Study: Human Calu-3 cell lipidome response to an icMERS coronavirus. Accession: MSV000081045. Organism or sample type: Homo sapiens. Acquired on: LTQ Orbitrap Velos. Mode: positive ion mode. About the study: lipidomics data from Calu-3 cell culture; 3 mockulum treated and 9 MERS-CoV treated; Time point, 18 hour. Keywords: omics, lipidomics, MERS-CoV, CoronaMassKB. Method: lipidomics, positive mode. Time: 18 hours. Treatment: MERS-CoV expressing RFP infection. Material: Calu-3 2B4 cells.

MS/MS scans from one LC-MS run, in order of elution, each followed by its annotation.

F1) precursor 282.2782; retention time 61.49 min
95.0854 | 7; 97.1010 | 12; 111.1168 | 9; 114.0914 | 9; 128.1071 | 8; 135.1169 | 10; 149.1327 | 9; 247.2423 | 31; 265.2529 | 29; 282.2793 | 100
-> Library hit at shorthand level: FA 18:1 amide | C18H35NO | [M+H]+. The chain is known only by its carbons and double bonds.
Assigned peaks: 95.0854 = C7H11+ | 97.1010 = C7H13+ | 111.1168 = C8H15+ | 114.0914 = C6H12NO+ | 128.1071 = C7H14NO+ | 135.1169 = C10H15+ | 149.1327 = C11H17+ | 247.2423 = C18H31+ (H2O + NH3 lost) | 265.2529 = C18H33O+ (NH3 lost) | 282.2793 = precursor

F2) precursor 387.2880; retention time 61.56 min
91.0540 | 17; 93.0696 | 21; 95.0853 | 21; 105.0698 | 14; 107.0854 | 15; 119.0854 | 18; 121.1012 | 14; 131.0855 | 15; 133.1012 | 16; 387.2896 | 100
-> The ion is C25H39O3+. (p = 0.99).
Assigned peaks: 91.0540 = C7H7+ | 93.0696 = C7H9+ | 95.0853 = C7H11+ | 105.0698 = C8H9+ | 107.0854 = C8H11+ | 119.0854 = C9H11+ | 121.1012 = C9H13+ | 131.0855 = C10H11+ | 133.1012 = C10H13+ | 387.2896 = precursor

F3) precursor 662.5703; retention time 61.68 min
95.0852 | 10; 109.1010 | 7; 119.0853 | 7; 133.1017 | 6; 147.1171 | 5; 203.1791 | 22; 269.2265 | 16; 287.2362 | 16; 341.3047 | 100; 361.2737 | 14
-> Lipid DG 18:0_20:4 (C41H72O5, [M+NH4]+), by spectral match. Chain lengths come from the fragments; sn-positions and double-bond positions are open.
Assigned peaks: 95.0852 = C7H11+ | 109.1010 = C8H13+ | 119.0853 = C9H11+ | 133.1017 = C10H13+ | 147.1171 = C11H15+ | 203.1791 = C15H23+ | 269.2265 = C20H29+ | 287.2362 = C20H31O+ | 341.3047 = C21H41O3+ | 361.2737 = C23H37O3+

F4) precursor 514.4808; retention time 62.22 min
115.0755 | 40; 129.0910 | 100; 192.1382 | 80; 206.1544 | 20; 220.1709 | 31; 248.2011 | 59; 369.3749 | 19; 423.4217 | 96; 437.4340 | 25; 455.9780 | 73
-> The ion is C31H64NO4+. (p = 0.91).
Assigned peaks: 115.0755 = C6H11O2+ | 129.0910 = C7H13O2+ | 192.1382 = C12H18NO+ | 206.1544 = C13H20NO+ | 248.2011 = C16H26NO+ | 423.4217 = C28H55O2+ (C3H9NO2 lost) | 437.4340 = C29H57O2+ (C2H7NO2 lost)

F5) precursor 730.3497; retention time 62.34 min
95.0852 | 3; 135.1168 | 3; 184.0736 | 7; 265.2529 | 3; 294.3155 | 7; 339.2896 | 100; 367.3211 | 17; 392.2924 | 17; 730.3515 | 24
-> Level 4: C39H45F2N7O5 | [M+H]+.

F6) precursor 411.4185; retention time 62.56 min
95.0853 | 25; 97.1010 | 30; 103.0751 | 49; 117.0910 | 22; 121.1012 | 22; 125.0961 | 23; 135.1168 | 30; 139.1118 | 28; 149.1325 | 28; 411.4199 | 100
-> The ion is C27H55O2+. (p = 0.91).
Assigned peaks: 95.0853 = C7H11+ | 97.1010 = C7H13+ | 103.0751 = C5H11O2+ | 117.0910 = C6H13O2+ | 121.1012 = C9H13+ | 125.0961 = C8H13O+ | 135.1168 = C10H15+ | 139.1118 = C9H15O+ | 149.1325 = C11H17+ | 411.4199 = precursor

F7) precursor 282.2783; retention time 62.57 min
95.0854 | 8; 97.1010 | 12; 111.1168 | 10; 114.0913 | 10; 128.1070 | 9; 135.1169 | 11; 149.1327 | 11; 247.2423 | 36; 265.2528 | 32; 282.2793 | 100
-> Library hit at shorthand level: FA 18:1 amide | C18H35NO | [M+H]+.
Assigned peaks: 95.0854 = C7H11+ | 97.1010 = C7H13+ | 111.1168 = C8H15+ | 114.0913 = C6H12NO+ | 128.1070 = C7H14NO+ | 135.1169 = C10H15+ | 149.1327 = C11H17+ | 247.2423 = C18H31+ (H2O + NH3 lost) | 265.2528 = C18H33O+ (NH3 lost) | 282.2793 = precursor

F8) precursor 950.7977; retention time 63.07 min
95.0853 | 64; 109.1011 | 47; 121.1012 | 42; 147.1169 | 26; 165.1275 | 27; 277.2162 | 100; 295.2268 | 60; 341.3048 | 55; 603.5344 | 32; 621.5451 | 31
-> Best ion formula, uncertain: C57H108NO9+.
Assigned peaks: 95.0853 = C7H11+ | 109.1011 = C8H13+ | 121.1012 = C9H13+ | 147.1169 = C11H15+ | 165.1275 = C11H17O+ | 277.2162 = C18H29O2+ | 295.2268 = C18H31O3+ | 341.3048 = C21H41O3+ | 603.5344 = C39H71O4+ | 621.5451 = C39H73O5+

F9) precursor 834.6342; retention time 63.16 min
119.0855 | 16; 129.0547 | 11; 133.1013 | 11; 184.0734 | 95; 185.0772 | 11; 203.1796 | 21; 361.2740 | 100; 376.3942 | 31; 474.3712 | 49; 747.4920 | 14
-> The ion is C49H89NO7P+. (p = 0.93).
Assigned peaks: 119.0855 = C9H11+ | 129.0547 = C6H9O3+ | 133.1013 = C10H13+ | 184.0734 = C5H15NO4P+ | 203.1796 = C15H23+ | 361.2740 = C23H37O3+ | 376.3942 = C26H50N+ | 474.3712 = C26H53NO4P+

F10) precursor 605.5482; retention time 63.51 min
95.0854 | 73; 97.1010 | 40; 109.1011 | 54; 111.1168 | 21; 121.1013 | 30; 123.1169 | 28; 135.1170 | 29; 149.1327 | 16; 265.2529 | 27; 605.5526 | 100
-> Likely formula C39H74O5 ([M+H-H2O]+, ion C39H73O4+). (p = 0.95).
Assigned peaks: 95.0854 = C7H11+ | 97.1010 = C7H13+ | 109.1011 = C8H13+ | 111.1168 = C8H15+ | 121.1013 = C9H13+ | 123.1169 = C9H15+ | 135.1170 = C10H15+ | 149.1327 = C11H17+ | 265.2529 = C18H33O+ | 605.5526 = precursor

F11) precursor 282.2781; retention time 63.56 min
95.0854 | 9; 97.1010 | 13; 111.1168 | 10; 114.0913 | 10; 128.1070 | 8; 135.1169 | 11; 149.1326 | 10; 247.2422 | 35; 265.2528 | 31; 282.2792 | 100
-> FA 18:1 amide, C18H35NO, [M+H]+ (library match). The chain is known only by its carbons and double bonds.
Assigned peaks: 95.0854 = C7H11+ | 97.1010 = C7H13+ | 111.1168 = C8H15+ | 114.0913 = C6H12NO+ | 128.1070 = C7H14NO+ | 135.1169 = C10H15+ | 149.1326 = C11H17+ | 247.2422 = C18H31+ (H2O + NH3 lost) | 265.2528 = C18H33O+ (NH3 lost) | 282.2792 = precursor

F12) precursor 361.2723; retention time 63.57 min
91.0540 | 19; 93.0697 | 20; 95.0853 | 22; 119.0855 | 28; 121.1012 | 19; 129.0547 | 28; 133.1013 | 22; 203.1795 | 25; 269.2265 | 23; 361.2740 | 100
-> The ion is C23H37O3+. (p = 1.00).
Assigned peaks: 91.0540 = C7H7+ | 93.0697 = C7H9+ | 95.0853 = C7H11+ | 119.0855 = C9H11+ | 121.1012 = C9H13+ | 129.0547 = C6H9O3+ | 133.1013 = C10H13+ | 203.1795 = C15H23+ | 269.2265 = C20H29+ (C3H8O3 lost) | 361.2740 = precursor
